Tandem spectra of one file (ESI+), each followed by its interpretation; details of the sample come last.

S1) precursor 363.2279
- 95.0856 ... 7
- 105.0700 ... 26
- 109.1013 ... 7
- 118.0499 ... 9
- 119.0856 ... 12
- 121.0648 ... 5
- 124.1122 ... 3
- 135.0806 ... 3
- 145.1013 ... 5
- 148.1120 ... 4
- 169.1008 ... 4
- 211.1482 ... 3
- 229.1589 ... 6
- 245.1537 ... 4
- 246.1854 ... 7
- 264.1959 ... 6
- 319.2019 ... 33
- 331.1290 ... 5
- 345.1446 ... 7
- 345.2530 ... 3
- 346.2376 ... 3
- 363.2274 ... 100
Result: The ion is C20H31N2O4+. (p = 0.92). Retention 4.1 min.
Assigned peaks: 95.0856 C7H11+ | 105.0700 C8H9+ | 109.1013 C8H13+ | 118.0499 C4H8NO3+ | 119.0856 C9H11+ | 121.0648 C8H9O+ | 124.1122 C8H14N+ | 135.0806 C9H11O+ | 145.1013 C11H13+ | 148.1120 C10H14N+ | 169.1008 C13H13+ loss of C7H18N2O4 | 211.1482 C16H19+ loss of C4H12N2O4 | 229.1589 C16H21O+ loss of C4H10N2O3 | 245.1537 C16H21O2+ loss of C4H10N2O2 | 246.1854 C16H24NO+ loss of C4H7NO3 | 264.1959 C16H26NO2+ loss of C4H5NO2 | 319.2019 C18H27N2O3+ loss of C2H4O | 363.2274 C20H31N2O4+ (precursor)

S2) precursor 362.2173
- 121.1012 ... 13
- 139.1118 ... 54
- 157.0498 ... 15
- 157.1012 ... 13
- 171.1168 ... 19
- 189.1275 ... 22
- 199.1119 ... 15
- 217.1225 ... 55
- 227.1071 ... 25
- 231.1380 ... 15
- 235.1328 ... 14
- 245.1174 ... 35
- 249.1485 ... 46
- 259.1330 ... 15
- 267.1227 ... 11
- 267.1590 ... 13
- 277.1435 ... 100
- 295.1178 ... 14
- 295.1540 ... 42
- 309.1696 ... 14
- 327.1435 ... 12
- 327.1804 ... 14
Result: Ion C17H32NO7+, likely [M+NH4]+ of C17H28O7; structure open. (p = 0.99). Retention 5.7 min.
Assigned peaks: 121.1012 C9H13+ | 139.1118 C9H15O+ | 157.0498 C7H9O4+ | 157.1012 C12H13+ | 171.1168 C13H15+ loss of C4H17NO7 | 189.1275 C13H17O+ loss of C4H15NO6 | 199.1119 C14H15O+ loss of C3H17NO6 | 217.1225 C14H17O2+ loss of C3H15NO5 | 231.1380 C15H19O2+ loss of C2H13NO5 | 235.1328 C14H19O3+ loss of C3H13NO4 | 245.1174 C15H17O3+ loss of C2H15NO4 | 249.1485 C15H21O3+ loss of C2H11NO4 | 259.1330 C16H19O3+ loss of CH13NO4 | 267.1227 C14H19O5+ loss of C3H13NO2 | 267.1590 C15H23O4+ loss of C2H9NO3 | 277.1435 C16H21O4+ loss of CH11NO3 | 295.1540 C16H23O5+ loss of CH9NO2 | 309.1696 C17H25O5+ loss of 2 H2O + NH3 | 327.1804 C17H27O6+ loss of H2O + NH3

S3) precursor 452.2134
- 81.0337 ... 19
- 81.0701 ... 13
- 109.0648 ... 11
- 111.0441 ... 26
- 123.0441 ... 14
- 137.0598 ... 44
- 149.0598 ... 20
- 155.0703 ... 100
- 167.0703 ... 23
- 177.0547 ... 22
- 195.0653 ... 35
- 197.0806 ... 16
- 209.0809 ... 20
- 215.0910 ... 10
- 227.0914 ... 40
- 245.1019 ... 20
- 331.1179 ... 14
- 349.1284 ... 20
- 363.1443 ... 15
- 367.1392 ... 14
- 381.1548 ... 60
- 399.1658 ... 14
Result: Ion C19H34NO11+, likely [M+NH4]+ of C19H30O11; structure open. (p = 1.00). Retention 4.2 min.
Assigned peaks: 81.0337 C5H5O+ | 81.0701 C6H9+ | 109.0648 C7H9O+ | 111.0441 C6H7O2+ | 123.0441 C7H7O2+ | 137.0598 C8H9O2+ | 149.0598 C9H9O2+ | 155.0703 C8H11O3+ | 167.0703 C9H11O3+ | 177.0547 C10H9O3+ | 195.0653 C10H11O4+ | 197.0806 C10H13O4+ | 209.0809 C11H13O4+ | 215.0910 C10H15O5+ | 227.0914 C11H15O5+ | 245.1019 C11H17O6+ | 349.1284 C18H21O7+ loss of CH13NO4 | 363.1443 C19H23O7+ loss of H11NO4 | 367.1392 C18H23O8+ loss of CH11NO3 | 381.1548 C19H25O8+ loss of H9NO3 | 399.1658 C19H27O9+ loss of 2 H2O + NH3

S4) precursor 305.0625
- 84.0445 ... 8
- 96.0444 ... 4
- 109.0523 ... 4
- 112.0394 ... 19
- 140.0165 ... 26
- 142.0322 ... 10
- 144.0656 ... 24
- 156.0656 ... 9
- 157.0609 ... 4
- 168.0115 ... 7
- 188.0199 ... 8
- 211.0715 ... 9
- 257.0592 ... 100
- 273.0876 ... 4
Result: The ion is C11H17N2O4S2+. (p = 0.91). Retention 6.1 min.
Assigned peaks: 84.0445 C4H6NO+ | 96.0444 C5H6NO+ | 112.0394 C5H6NO2+ loss of C6H11NO2S2 | 140.0165 C6H6NOS+ loss of C5H11NO3S | 142.0322 C6H8NOS+ loss of C5H9NO3S | 144.0656 C6H10NO3+ loss of C5H7NOS2 | 156.0656 C7H10NO3+ loss of C4H7NOS2 | 157.0609 C6H9N2O3+ loss of C5H8OS2 | 168.0115 C7H6NO2S+ loss of C4H11NO2S | 188.0199 C7H10NOS2+ loss of C4H7NO3 | 211.0715 C9H11N2O4+ loss of C2H6S2 | 257.0592 C10H13N2O4S+ loss of CH4S

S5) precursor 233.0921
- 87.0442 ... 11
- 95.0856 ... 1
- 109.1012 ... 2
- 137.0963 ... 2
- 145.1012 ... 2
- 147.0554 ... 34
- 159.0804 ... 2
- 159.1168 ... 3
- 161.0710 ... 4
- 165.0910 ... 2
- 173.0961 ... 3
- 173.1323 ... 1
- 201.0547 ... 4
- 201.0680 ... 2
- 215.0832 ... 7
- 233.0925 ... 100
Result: Ion C12H13N2O3+, likely [M+H]+ of C12H12N2O3; structure open. (p = 0.94). Retention 5.5 min.
Assigned peaks: 87.0442 C4H7O2+ loss of C8H6N2O | 137.0963 C9H13O+ loss of C3N2O2 | 145.1012 C11H13+ loss of CN2O3 | 147.0554 C8H7N2O+ loss of C4H6O2 | 159.0804 C11H11O+ loss of CH2N2O2 | 161.0710 C9H9N2O+ loss of C3H4O2 | 165.0910 C10H13O2+ loss of C2N2O | 233.0925 C12H13N2O3+ (precursor)

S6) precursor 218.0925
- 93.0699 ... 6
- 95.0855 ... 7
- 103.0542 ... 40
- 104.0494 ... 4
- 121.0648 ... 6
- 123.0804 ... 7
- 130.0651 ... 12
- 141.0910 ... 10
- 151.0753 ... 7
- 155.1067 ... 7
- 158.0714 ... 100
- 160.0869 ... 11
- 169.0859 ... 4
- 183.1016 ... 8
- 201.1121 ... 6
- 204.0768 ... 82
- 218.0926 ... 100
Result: Ion C11H12N3O2+, likely [M+H]+ of C11H11N3O2; structure open. Class: Diazanaphthalenes. (p = 0.96). Retention 6.1 min.
Chance of each structure for C11H11N3O2 [M+H]+: COC(=O)c1nnc2cc(C)c(C)cc2n1 (in silico), p=0.14 | something else, p=0.86
Assigned peaks: 93.0699 C7H9+ loss of C4H3N3O2 | 103.0542 C8H7+ loss of C3H5N3O2 | 104.0494 C7H6N+ loss of C4H6N2O2 | 121.0648 C8H9O+ loss of C3H3N3O | 123.0804 C8H11O+ loss of C3HN3O | 130.0651 C9H8N+ loss of C2H4N2O2 | 151.0753 C9H11O2+ loss of C2HN3 | 158.0714 C9H8N3+ loss of C2H4O2 | 160.0869 C9H10N3+ loss of C2H2O2 | 204.0768 C10H10N3O2+ loss of CH2 | 218.0926 C11H12N3O2+ (precursor)

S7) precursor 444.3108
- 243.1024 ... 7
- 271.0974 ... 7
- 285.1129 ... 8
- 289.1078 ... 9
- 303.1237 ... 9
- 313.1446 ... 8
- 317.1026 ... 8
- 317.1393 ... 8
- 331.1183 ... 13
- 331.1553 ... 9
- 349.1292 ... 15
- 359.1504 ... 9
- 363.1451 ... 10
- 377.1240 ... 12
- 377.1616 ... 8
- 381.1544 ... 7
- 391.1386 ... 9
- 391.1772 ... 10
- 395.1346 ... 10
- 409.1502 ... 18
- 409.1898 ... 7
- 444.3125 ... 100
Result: Unknown. Retention 5.9 min.

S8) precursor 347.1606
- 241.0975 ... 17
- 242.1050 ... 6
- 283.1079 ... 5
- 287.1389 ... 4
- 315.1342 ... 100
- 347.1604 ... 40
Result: The ion is C18H23N2O5+. (p = 1.00). Retention 3.7 min.
Assigned peaks: 241.0975 C14H13N2O2+ loss of C4H10O3 | 283.1079 C16H15N2O3+ loss of C2H8O2 | 287.1389 C16H19N2O3+ loss of C2H4O2 | 315.1342 C17H19N2O4+ loss of CH4O | 347.1604 C18H23N2O5+ (precursor)

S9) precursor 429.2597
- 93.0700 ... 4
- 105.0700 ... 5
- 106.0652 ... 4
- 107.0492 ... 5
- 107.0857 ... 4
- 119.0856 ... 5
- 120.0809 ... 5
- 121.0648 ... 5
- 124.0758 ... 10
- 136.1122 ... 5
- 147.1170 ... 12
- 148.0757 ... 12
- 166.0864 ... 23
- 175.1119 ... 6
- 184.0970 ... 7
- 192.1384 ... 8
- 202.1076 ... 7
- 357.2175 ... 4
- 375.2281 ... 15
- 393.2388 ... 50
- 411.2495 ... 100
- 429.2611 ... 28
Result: Ion C21H37N2O7+, likely [M+H]+ of C21H36N2O7; structure open. (p = 0.98). Retention 4.2 min.
Assigned peaks: 93.0700 C7H9+ | 105.0700 C8H9+ | 106.0652 C7H8N+ | 107.0492 C7H7O+ | 107.0857 C8H11+ | 119.0856 C9H11+ | 120.0809 C8H10N+ | 121.0648 C8H9O+ | 124.0758 C7H10NO+ | 136.1122 C9H14N+ | 147.1170 C11H15+ | 148.0757 C9H10NO+ | 166.0864 C9H12NO2+ | 175.1119 C12H15O+ | 184.0970 C9H14NO3+ | 192.1384 C12H18NO+ | 202.1076 C9H16NO4+ | 357.2175 C21H29N2O3+ loss of H8O4 | 375.2281 C21H31N2O4+ loss of 3 H2O | 393.2388 C21H33N2O5+ loss of 2 H2O | 411.2495 C21H35N2O6+ loss of H2O | 429.2611 C21H37N2O7+ (precursor)

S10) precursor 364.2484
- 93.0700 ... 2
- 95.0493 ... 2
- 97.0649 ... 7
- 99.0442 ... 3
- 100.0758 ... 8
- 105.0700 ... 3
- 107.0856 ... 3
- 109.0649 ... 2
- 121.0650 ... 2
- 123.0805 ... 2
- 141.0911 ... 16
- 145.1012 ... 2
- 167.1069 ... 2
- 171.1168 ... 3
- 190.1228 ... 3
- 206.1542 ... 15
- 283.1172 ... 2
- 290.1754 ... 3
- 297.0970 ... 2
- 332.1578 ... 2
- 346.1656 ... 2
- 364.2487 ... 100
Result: Ion C21H34NO4+, likely [M+H]+ of C21H33NO4; structure open. (p = 0.76). Retention 4.4 min.
Assigned peaks: 93.0700 C7H9+ | 95.0493 C6H7O+ | 97.0649 C6H9O+ | 99.0442 C5H7O2+ | 100.0758 C5H10NO+ | 105.0700 C8H9+ | 107.0856 C8H11+ | 109.0649 C7H9O+ | 121.0650 C8H9O+ | 123.0805 C8H11O+ | 141.0911 C8H13O2+ | 145.1012 C11H13+ | 167.1069 C10H15O2+ loss of C11H19NO2 | 171.1168 C13H15+ loss of C8H19NO4 | 190.1228 C12H16NO+ loss of C9H18O3 | 206.1542 C13H20NO+ loss of C8H14O3 | 290.1754 C17H24NO3+ loss of C4H10O | 364.2487 C21H34NO4+ (precursor)

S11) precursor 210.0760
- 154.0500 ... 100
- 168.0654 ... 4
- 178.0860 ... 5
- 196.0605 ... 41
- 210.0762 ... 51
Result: The ion is C10H12NO4+. (p = 1.00). Retention 5.8 min.
Assigned peaks: 154.0500 C7H8NO3+ loss of C3H4O | 168.0654 C8H10NO3+ loss of C2H2O | 196.0605 C9H10NO4+ loss of CH2 | 210.0762 C10H12NO4+ (precursor)

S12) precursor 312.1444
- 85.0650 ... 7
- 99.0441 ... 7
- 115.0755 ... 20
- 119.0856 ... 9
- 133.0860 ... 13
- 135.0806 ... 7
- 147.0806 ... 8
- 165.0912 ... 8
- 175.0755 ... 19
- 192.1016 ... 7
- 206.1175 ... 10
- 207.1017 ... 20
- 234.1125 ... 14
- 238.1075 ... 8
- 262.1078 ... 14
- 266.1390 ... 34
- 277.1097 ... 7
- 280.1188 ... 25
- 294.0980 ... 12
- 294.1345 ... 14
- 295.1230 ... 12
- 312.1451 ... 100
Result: Ion C15H22NO6+, likely [M+H]+ of C15H21NO6; structure open. (p = 0.86). Retention 3.6 min.
Chance of each structure for C15H21NO6 [M+H]+: Domoic acid, CC(=CC=CC(C)C(=O)O)C1CNC(C(=O)O)C1CC(=O)O, p=0.21 | something else, p=0.79
Assigned peaks: 85.0650 C5H9O+ | 99.0441 C5H7O2+ | 115.0755 C6H11O2+ loss of C9H11NO4 | 119.0856 C9H11+ loss of C6H11NO6 | 133.0860 C6H13O3+ loss of C9H9NO3 | 135.0806 C9H11O+ loss of C6H11NO5 | 147.0806 C10H11O+ loss of C5H11NO5 | 165.0912 C10H13O2+ loss of C5H9NO4 | 175.0755 C11H11O2+ loss of C4H11NO4 | 192.1016 C11H14NO2+ loss of C4H8O4 | 206.1175 C12H16NO2+ loss of C3H6O4 | 207.1017 C12H15O3+ loss of C3H7NO3 | 234.1125 C13H16NO3+ loss of C2H6O3 | 238.1075 C12H16NO4+ loss of C3H6O2 | 262.1078 C14H16NO4+ loss of CH6O2 | 266.1390 C14H20NO4+ loss of CH2O2 | 280.1188 C14H18NO5+ loss of CH4O | 294.1345 C15H20NO5+ loss of H2O | 312.1451 C15H22NO6+ (precursor)

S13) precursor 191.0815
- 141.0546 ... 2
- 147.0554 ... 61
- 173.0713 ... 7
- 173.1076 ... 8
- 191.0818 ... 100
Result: Ion C10H11N2O2+, likely [M+H]+ of C10H10N2O2; structure open. (p = 0.88). Retention 3.6 min.
Chance of each structure for C10H10N2O2 [M+H]+: 3-(2-Hydroxyethyl)quinazolin-4(3H)-one, O=c1c2ccccc2ncn1CCO, p=0.10 | 2-[(1S)-1-hydroxyethyl]-1H-quinazolin-4-one, CC(O)c1nc(O)c2ccccc2n1, p=0.05 | something else, p=0.85
Assigned peaks: 147.0554 C8H7N2O+ loss of C2H4O | 173.0713 C10H9N2O+ loss of H2O | 191.0818 C10H11N2O2+ (precursor)

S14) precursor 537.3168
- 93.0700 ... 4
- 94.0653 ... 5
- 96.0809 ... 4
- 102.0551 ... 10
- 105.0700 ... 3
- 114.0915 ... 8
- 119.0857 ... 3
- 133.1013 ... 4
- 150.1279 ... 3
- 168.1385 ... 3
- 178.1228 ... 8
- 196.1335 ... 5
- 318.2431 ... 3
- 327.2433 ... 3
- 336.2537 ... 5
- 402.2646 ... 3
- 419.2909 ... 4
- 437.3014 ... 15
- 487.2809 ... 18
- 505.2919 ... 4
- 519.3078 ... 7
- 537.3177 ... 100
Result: The ion is C28H45N2O8+. (p = 0.98). Retention 6.1 min.
Assigned peaks: 93.0700 C7H9+ | 94.0653 C6H8N+ | 96.0809 C6H10N+ | 102.0551 C4H8NO2+ | 105.0700 C8H9+ | 114.0915 C6H12NO+ | 119.0857 C9H11+ | 133.1013 C10H13+ | 150.1279 C10H16N+ | 168.1385 C10H18NO+ | 178.1228 C11H16NO+ | 196.1335 C11H18NO2+ | 318.2431 C20H32NO2+ | 327.2433 C21H31N2O+ | 336.2537 C20H34NO3+ | 402.2646 C24H36NO4+ loss of C4H9NO4 | 419.2909 C24H39N2O4+ loss of C4H6O4 | 437.3014 C24H41N2O5+ loss of C4H4O3 | 487.2809 C27H39N2O6+ loss of CH6O2 | 505.2919 C27H41N2O7+ loss of CH4O | 519.3078 C28H43N2O7+ loss of H2O | 537.3177 C28H45N2O8+ (precursor)

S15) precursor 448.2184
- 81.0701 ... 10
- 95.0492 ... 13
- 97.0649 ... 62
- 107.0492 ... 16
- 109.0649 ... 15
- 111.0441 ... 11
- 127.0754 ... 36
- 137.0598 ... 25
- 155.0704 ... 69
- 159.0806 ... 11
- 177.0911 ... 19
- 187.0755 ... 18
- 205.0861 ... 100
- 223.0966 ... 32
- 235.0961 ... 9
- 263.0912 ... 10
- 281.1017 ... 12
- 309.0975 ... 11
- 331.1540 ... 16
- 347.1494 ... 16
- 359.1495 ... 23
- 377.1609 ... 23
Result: Ion C20H34NO10+, likely [M+NH4]+ of C20H30O10; structure open. (p = 0.97). Retention 3.8 min.
Assigned peaks: 81.0701 C6H9+ | 95.0492 C6H7O+ | 97.0649 C6H9O+ | 107.0492 C7H7O+ | 109.0649 C7H9O+ | 111.0441 C6H7O2+ | 127.0754 C7H11O2+ | 137.0598 C8H9O2+ | 155.0704 C8H11O3+ | 159.0806 C11H11O+ | 177.0911 C11H13O2+ | 187.0755 C12H11O2+ | 205.0861 C12H13O3+ | 223.0966 C12H15O4+ | 235.0961 C13H15O4+ | 331.1540 C19H23O5+ loss of CH11NO5 | 347.1494 C19H23O6+ loss of CH11NO4 | 359.1495 C20H23O6+ loss of H11NO4

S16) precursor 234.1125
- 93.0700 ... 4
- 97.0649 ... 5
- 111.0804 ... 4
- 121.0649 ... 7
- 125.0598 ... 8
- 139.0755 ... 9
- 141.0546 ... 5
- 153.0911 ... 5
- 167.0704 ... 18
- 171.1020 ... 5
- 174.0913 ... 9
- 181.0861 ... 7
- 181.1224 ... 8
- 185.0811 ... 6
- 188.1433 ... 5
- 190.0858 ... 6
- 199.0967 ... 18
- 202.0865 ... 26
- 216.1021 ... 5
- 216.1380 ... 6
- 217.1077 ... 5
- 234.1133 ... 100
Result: The ion is C13H16NO3+. (p = 0.99). Retention 3.6 min.
Assigned peaks: 93.0700 C7H9+ loss of C6H7NO3 | 97.0649 C6H9O+ loss of C7H7NO2 | 111.0804 C7H11O+ loss of C6H5NO2 | 121.0649 C8H9O+ loss of C5H7NO2 | 125.0598 C7H9O2+ loss of C6H7NO | 139.0755 C8H11O2+ loss of C5H5NO | 141.0546 C7H9O3+ loss of C6H7N | 153.0911 C9H13O2+ loss of C4H3NO | 167.0704 C9H11O3+ loss of C4H5N | 174.0913 C11H12NO+ loss of C2H4O2 | 181.0861 C10H13O3+ loss of C3H3N | 190.0858 C11H12NO2+ loss of C2H4O | 202.0865 C12H12NO2+ loss of CH4O | 216.1021 C13H14NO2+ loss of H2O | 234.1133 C13H16NO3+ (precursor)

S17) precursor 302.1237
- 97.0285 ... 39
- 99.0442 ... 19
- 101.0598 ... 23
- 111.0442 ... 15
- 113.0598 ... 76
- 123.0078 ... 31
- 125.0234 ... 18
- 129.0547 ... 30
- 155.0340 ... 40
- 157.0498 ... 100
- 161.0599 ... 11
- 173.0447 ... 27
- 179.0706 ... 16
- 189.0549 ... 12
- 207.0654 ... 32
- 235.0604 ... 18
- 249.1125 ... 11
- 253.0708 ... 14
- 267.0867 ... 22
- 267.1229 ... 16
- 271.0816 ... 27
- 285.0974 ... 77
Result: Ion C13H20NO7+, likely [M+NH4]+ of C13H16O7; structure open. (p = 0.99). Retention 3.8 min.
Assigned peaks: 97.0285 C5H5O2+ | 99.0442 C5H7O2+ | 101.0598 C5H9O2+ | 111.0442 C6H7O2+ loss of C7H13NO5 | 113.0598 C6H9O2+ loss of C7H11NO5 | 125.0234 C6H5O3+ loss of C7H15NO4 | 129.0547 C6H9O3+ loss of C7H11NO4 | 155.0340 C7H7O4+ loss of C6H13NO3 | 157.0498 C7H9O4+ loss of C6H11NO3 | 161.0599 C10H9O2+ loss of C3H11NO5 | 173.0447 C7H9O5+ loss of C6H11NO2 | 179.0706 C10H11O3+ loss of C3H9NO4 | 189.0549 C11H9O3+ loss of C2H11NO4 | 207.0654 C11H11O4+ loss of C2H9NO3 | 235.0604 C12H11O5+ loss of CH9NO2 | 253.0708 C12H13O6+ loss of CH7NO | 267.0867 C13H15O6+ loss of H2O + NH3 | 271.0816 C12H15O7+ loss of CH5N | 285.0974 C13H17O7+ loss of NH3

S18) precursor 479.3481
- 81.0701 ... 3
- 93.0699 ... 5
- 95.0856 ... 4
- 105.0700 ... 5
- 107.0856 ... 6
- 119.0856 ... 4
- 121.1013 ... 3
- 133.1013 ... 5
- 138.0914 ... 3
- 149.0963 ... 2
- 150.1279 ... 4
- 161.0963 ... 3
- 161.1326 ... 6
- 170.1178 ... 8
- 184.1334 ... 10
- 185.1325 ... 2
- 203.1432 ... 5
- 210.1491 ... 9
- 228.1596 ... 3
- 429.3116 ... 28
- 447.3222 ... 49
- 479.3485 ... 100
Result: Ion C27H47N2O5+, likely [M+H]+ of C27H46N2O5; structure open. (p = 0.97). Retention 6.5 min.
Assigned peaks: 81.0701 C6H9+ | 93.0699 C7H9+ | 95.0856 C7H11+ | 105.0700 C8H9+ | 107.0856 C8H11+ | 119.0856 C9H11+ | 121.1013 C9H13+ | 133.1013 C10H13+ | 138.0914 C8H12NO+ | 149.0963 C10H13O+ | 150.1279 C10H16N+ | 161.0963 C11H13O+ | 161.1326 C12H17+ | 170.1178 C9H16NO2+ | 184.1334 C10H18NO2+ | 185.1325 C14H17+ | 203.1432 C14H19O+ | 210.1491 C12H20NO2+ | 228.1596 C12H22NO3+ | 429.3116 C26H41N2O3+ loss of CH6O2 | 447.3222 C26H43N2O4+ loss of CH4O | 479.3485 C27H47N2O5+ (precursor)

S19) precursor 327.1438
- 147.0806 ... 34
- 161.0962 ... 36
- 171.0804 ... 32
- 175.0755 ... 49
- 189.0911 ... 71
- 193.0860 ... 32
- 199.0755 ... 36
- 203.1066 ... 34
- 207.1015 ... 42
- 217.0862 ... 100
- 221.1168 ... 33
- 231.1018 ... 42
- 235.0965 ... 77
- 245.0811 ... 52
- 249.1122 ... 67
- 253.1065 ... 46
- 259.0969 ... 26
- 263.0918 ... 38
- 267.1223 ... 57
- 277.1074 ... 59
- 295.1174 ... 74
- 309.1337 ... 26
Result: Ion C16H23O7+, likely [M+H]+ of C16H22O7; structure open. (p = 0.91). Retention 6.4 min.
Assigned peaks: 147.0806 C10H11O+ loss of C6H12O6 | 161.0962 C11H13O+ loss of C5H10O6 | 171.0804 C12H11O+ loss of C4H12O6 | 175.0755 C11H11O2+ loss of C5H12O5 | 189.0911 C12H13O2+ loss of C4H10O5 | 193.0860 C11H13O3+ loss of C5H10O4 | 199.0755 C13H11O2+ loss of C3H12O5 | 203.1066 C13H15O2+ loss of C3H8O5 | 207.1015 C12H15O3+ loss of C4H8O4 | 217.0862 C13H13O3+ loss of C3H10O4 | 221.1168 C13H17O3+ loss of C3H6O4 | 231.1018 C14H15O3+ loss of C2H8O4 | 235.0965 C13H15O4+ loss of C3H8O3 | 245.0811 C14H13O4+ loss of C2H10O3 | 249.1122 C14H17O4+ loss of C2H6O3 | 253.1065 C13H17O5+ loss of C3H6O2 | 259.0969 C15H15O4+ loss of CH8O3 | 263.0918 C14H15O5+ loss of C2H8O2 | 267.1223 C14H19O5+ loss of C2H4O2 | 277.1074 C15H17O5+ loss of CH6O2 | 295.1174 C15H19O6+ loss of CH4O | 309.1337 C16H21O6+ loss of H2O

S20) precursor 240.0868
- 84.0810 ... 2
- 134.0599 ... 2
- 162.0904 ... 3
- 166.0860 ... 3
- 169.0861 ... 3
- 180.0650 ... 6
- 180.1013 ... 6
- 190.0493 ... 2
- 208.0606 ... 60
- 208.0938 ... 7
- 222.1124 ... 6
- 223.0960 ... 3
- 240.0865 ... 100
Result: The ion is C11H14NO5+. (p = 1.00). Retention 3.9 min.
Assigned peaks: 84.0810 C5H10N+ loss of C6H4O5 | 134.0599 C8H8NO+ loss of C3H6O4 | 166.0860 C9H12NO2+ loss of C2H2O3 | 169.0861 C9H13O3+ loss of C2HNO2 | 180.0650 C9H10NO3+ loss of C2H4O2 | 190.0493 C10H8NO3+ loss of CH6O2 | 208.0606 C10H10NO4+ loss of CH4O | 240.0865 C11H14NO5+ (precursor)

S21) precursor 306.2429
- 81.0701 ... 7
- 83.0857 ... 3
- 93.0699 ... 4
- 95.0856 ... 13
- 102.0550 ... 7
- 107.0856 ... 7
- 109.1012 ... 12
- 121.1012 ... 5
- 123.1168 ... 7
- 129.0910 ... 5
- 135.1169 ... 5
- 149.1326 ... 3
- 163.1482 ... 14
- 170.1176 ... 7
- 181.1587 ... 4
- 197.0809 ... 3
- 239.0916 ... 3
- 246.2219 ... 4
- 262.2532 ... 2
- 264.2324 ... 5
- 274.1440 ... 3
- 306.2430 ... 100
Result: The ion is C19H32NO2+. (p = 0.99). Retention 6.5 min.
Assigned peaks: 81.0701 C6H9+ | 83.0857 C6H11+ | 93.0699 C7H9+ | 95.0856 C7H11+ | 102.0550 C4H8NO2+ | 107.0856 C8H11+ loss of C11H21NO2 | 109.1012 C8H13+ loss of C11H19NO2 | 121.1012 C9H13+ loss of C10H19NO2 | 123.1168 C9H15+ loss of C10H17NO2 | 129.0910 C7H13O2+ loss of C12H19N | 135.1169 C10H15+ loss of C9H17NO2 | 149.1326 C11H17+ loss of C8H15NO2 | 163.1482 C12H19+ loss of C7H13NO2 | 170.1176 C9H16NO2+ loss of C10H16 | 181.1587 C12H21O+ loss of C7H11NO | 246.2219 C17H28N+ loss of C2H4O2 | 262.2532 C18H32N+ loss of CO2 | 264.2324 C17H30NO+ loss of C2H2O | 306.2430 C19H32NO2+ (precursor)

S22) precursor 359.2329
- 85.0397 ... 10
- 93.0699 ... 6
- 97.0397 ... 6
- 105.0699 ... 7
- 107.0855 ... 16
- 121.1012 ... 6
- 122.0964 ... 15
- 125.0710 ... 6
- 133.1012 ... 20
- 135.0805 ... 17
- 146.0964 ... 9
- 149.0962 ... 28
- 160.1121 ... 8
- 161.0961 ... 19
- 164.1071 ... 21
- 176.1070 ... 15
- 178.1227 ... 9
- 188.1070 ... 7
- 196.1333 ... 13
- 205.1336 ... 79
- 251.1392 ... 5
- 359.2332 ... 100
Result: The ion is C21H31N2O3+. (p = 0.93). Retention 5.4 min.
Assigned peaks: 85.0397 C3H5N2O+ | 93.0699 C7H9+ | 97.0397 C4H5N2O+ | 105.0699 C8H9+ | 107.0855 C8H11+ | 121.1012 C9H13+ | 122.0964 C8H12N+ | 125.0710 C6H9N2O+ | 133.1012 C10H13+ | 135.0805 C9H11O+ | 146.0964 C10H12N+ | 149.0962 C10H13O+ | 160.1121 C11H14N+ loss of C10H17NO3 | 161.0961 C11H13O+ loss of C10H18N2O2 | 164.1071 C10H14NO+ loss of C11H17NO2 | 176.1070 C11H14NO+ loss of C10H17NO2 | 178.1227 C11H16NO+ loss of C10H15NO2 | 188.1070 C12H14NO+ loss of C9H17NO2 | 196.1333 C11H18NO2+ loss of C10H13NO | 205.1336 C12H17N2O+ loss of C9H14O2 | 251.1392 C13H19N2O3+ loss of C8H12 | 359.2332 C21H31N2O3+ (precursor)

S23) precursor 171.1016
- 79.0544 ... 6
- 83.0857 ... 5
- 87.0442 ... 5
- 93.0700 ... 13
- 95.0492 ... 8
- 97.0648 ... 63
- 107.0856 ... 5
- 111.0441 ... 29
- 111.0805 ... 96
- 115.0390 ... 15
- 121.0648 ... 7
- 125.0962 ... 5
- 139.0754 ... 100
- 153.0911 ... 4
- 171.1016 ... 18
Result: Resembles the [M+H]+ spectrum of Methyl jasmonate (CCC=CCC1C(=O)CCC1CC(=O)OC, m/z 225.1485); the precursor differs by -C4H6. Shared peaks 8, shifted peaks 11. Formula C9H14O3, [M+H]+. Treat the relationship as a lead only. Retention 3.7 min.
Assigned peaks: 79.0544 C6H7+ loss of C3H8O3 | 83.0857 C6H11+ loss of C3H4O3 | 93.0700 C7H9+ loss of C2H6O3 | 95.0492 C6H7O+ loss of C3H8O2 | 97.0648 C6H9O+ loss of C3H6O2 | 107.0856 C8H11+ loss of CH2O2 + H2O | 111.0441 C6H7O2+ loss of C3H8O | 111.0805 C7H11O+ loss of C2H4O2 | 115.0390 C5H7O3+ loss of C4H8 | 121.0648 C8H9O+ loss of CH6O2 | 139.0754 C8H11O2+ loss of CH4O | 153.0911 C9H13O2+ loss of H2O | 171.1016 C9H15O3+ (precursor)

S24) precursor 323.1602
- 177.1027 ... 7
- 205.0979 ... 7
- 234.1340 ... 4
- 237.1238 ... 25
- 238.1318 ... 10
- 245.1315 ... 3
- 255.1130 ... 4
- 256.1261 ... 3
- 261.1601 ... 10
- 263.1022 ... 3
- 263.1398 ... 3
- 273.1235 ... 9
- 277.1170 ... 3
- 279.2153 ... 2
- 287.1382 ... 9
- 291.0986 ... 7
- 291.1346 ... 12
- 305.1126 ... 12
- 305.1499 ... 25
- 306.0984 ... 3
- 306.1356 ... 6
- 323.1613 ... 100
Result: The ion is C16H23N2O5+. (p = 0.97). Retention 3.4 min.
Assigned peaks: 177.1027 C10H13N2O+ loss of C6H10O4 | 205.0979 C11H13N2O2+ loss of C5H10O3 | 234.1340 C10H20NO5+ loss of C6H3N | 237.1238 C12H17N2O3+ loss of C4H6O2 | 238.1318 C12H18N2O3+• | 255.1130 C15H15N2O2+ loss of CH8O3 | 261.1601 C15H21N2O2+ loss of CH2O3 | 263.1022 C13H15N2O4+ loss of C3H8O | 263.1398 C14H19N2O3+ loss of C2H4O2 | 273.1235 C15H17N2O3+ loss of CH6O2 | 291.1346 C15H19N2O4+ loss of CH4O | 305.1499 C16H21N2O4+ loss of H2O | 323.1613 C16H23N2O5+ (precursor)

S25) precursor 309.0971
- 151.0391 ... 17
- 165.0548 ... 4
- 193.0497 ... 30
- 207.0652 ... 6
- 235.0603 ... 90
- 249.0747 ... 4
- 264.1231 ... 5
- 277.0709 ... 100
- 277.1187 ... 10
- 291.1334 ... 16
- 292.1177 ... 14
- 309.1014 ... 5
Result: Ion C15H17O7+, likely [M+H]+ of C15H16O7; structure open. (p = 0.98). Retention 3.6 min.
Assigned peaks: 151.0391 C8H7O3+ loss of C7H10O4 | 165.0548 C9H9O3+ loss of C6H8O4 | 193.0497 C10H9O4+ loss of C5H8O3 | 207.0652 C11H11O4+ loss of C4H6O3 | 235.0603 C12H11O5+ loss of C3H6O2 | 277.0709 C14H13O6+ loss of CH4O

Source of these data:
Instrument: Q Exactive
Study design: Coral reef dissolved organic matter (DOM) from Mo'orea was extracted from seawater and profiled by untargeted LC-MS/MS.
Run type: standard
Method: Q Exactive LC-MS/MS, PPL extract
Data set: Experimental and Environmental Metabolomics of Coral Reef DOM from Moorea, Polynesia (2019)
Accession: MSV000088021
